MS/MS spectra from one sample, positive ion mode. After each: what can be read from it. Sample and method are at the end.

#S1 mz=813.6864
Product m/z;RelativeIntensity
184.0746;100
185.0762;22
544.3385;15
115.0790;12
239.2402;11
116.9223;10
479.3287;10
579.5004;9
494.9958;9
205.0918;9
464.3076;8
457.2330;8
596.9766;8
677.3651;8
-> Lipid: SM 42:2;O2 (C47H93N2O6P, [M+H]+). Only the total of carbons and double bonds is known. Eluted at 417 s.
Peak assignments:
479.3287 C23H48N2O6P+

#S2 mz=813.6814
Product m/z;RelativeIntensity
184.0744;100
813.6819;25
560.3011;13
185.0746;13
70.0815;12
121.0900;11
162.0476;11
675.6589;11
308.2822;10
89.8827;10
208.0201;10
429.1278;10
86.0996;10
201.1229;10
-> [M+H]+ of SM 42:2;O2, C47H93N2O6P (rule-based lipid annotation). Eluted at 418 s.
Peak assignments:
813.6819 C47H94N2O6P+ precursor
201.1229 C9H17N2O3+

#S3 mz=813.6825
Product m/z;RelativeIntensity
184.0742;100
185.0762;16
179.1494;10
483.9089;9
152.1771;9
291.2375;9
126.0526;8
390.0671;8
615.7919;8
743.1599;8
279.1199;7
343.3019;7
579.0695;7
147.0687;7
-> SM 42:2;O2, C47H93N2O6P, [M+H]+; sphingomyelin by its class-specific fragments. Eluted at 425 s.
Peak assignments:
343.3019 C24H39O+

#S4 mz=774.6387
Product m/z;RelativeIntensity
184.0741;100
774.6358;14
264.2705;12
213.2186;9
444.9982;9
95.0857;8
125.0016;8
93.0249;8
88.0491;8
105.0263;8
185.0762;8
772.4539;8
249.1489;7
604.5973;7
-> Lipid: PC O-36:1 (C44H88NO7P, [M+H]+). Eluted at 464 s.
Peak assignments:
774.6358 C44H89NO7P+ precursor
264.2705 C18H34N+
249.1489 C15H21O3+
184.0741 C5H15NO4P+
95.0857 C7H11+

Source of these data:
Source given for the study: Homo sapiens
Acquired on: maXis
Preparation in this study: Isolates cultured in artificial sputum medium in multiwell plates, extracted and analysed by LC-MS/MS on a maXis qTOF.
Medium: artificial sputum medium
Material: culture
Dataset: CF Strains ASM Media
Accession: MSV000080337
